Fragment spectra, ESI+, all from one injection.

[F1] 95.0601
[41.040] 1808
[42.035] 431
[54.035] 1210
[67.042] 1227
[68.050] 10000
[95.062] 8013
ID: Ion formula C5H7N2+; adduct and structure open. Confidence 1.00. Eluted at 39.7 min.
Annotated peaks: 68.050: C4H6N+ (loss of HCN)

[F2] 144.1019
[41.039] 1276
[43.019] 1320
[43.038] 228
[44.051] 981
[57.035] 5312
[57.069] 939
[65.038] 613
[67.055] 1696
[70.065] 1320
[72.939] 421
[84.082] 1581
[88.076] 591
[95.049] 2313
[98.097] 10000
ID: Ion formula C7H14NO2+; adduct and structure open. Class: Carboxylic acids and derivatives. Confidence 1.00. Eluted at 45.1 min.
Annotated peaks: 98.097: C6H12N+ (loss of CH2O2); 95.049: C6H7O+ (loss of CH7NO); 88.076: C4H10NO+ (loss of C3H4O); 70.065: C4H8N+ (loss of C3H6O2); 67.055: C5H7+ (loss of C2H7NO2); 65.038: C5H5+ (loss of C2H9NO2); 43.019: C2H3O+ (loss of C5H11NO); 41.039: C3H5+ (loss of C4H9NO2)

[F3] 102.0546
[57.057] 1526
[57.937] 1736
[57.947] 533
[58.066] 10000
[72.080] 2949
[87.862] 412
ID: C4H8NO2+; most likely C4H7NO2 as [M+H]+. No structure assigned. Confidence 0.96. Eluted at 45.5 min.
Annotated peaks: 58.066: C3H8N+ (loss of CO2)
Chance of each structure for C4H7NO2 [M+H]+: 12% 3-iminobutanoic acid, CC(=N)CC(=O)O; 3% 2-methylaziridine-1-carboxylic acid, CC1CN1C(=O)O; 85% not listed

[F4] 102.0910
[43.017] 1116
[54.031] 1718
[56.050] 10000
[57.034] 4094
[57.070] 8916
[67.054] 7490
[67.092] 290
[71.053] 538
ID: Ion formula C5H12NO+; adduct and structure open. Confidence 1.00. Eluted at 49.6 min.
Annotated peaks: 67.054: C5H7+ (loss of H2O + NH3); 57.070: C4H9+ (loss of CH3NO); 57.034: C3H5O+ (loss of C2H7N); 56.050: C3H6N+ (loss of C2H6O); 43.017: C2H3O+ (loss of C3H9N)

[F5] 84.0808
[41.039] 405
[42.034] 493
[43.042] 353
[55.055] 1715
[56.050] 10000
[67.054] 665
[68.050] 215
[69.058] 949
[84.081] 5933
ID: Ion formula C5H10N+; adduct and structure open. Confidence 1.00. Eluted at 50.0 min.
Annotated peaks: 84.081: C5H10N+ (precursor); 67.054: C5H7+ (loss of NH3); 56.050: C3H6N+ (loss of C2H4); 55.055: C4H7+ (loss of CH3N); 42.034: C2H4N+ (loss of C3H6); 41.039: C3H5+ (loss of C2H5N)

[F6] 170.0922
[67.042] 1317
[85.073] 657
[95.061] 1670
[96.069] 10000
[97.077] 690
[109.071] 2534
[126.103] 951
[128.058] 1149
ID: Formula C7H11N3O2, ion [M+H]+. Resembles 3-methylhistidine (c1(CC(N)C(=O)O)cncn1C) but not peak for peak; possibly an isomer. Could also be 1-Methyl-L-histidine (Cn1cnc(CC(N)C(=O)O)c1). Eluted at 51.1 min.
Annotated peaks: 126.103: C6H12N3+ (loss of CO2); 97.077: C5H9N2+ (loss of C2H3NO2); 95.061: C5H7N2+ (loss of C2H5NO2)

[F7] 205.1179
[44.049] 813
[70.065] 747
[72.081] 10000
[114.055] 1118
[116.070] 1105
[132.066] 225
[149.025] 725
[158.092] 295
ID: C8H17N2O4+; most likely C8H16N2O4 as [M+H]+. No structure assigned. Confidence 0.98. Eluted at 59.8 min.
Annotated peaks: 116.070: C5H10NO2+ (loss of C3H7NO2); 114.055: C5H8NO2+ (loss of C3H9NO2); 72.081: C4H10N+ (loss of C4H7NO4); 70.065: C4H8N+ (loss of C4H9NO4); 44.049: C2H6N+ (loss of C6H11NO4)

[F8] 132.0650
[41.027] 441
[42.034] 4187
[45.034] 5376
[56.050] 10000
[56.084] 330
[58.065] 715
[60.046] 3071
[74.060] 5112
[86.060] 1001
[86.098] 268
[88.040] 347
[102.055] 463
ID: C5H10NO3+; most likely C5H9NO3 as [M+H]+. No structure assigned. Confidence 0.91. Eluted at 65.0 min.
Annotated peaks: 102.055: C4H8NO2+ (loss of CH2O); 86.060: C4H8NO+ (loss of CH2O2); 74.060: C3H8NO+ (loss of C2H2O2); 58.065: C3H8N+ (loss of C2H2O3); 56.050: C3H6N+ (loss of C2H4O3); 45.034: C2H5O+ (loss of C3H5NO2); 42.034: C2H4N+ (loss of C3H6O3)
Chance of each structure for C5H9NO3 [M+H]+: 6% 3-(2-hydroxyethyl)-1,3-oxazolidin-5-one, O=C1CN(CCO)CO1; 6% 2-(1,3-oxazolidin-3-yl)acetic acid, O=C(O)CN1CCOC1; 88% not listed

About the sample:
Organism or sample type: Homo sapiens
MS platform: 6545 Q-TOF LC/MS
Gradient duration: 120 min
Dose: 10 uL injection
Project: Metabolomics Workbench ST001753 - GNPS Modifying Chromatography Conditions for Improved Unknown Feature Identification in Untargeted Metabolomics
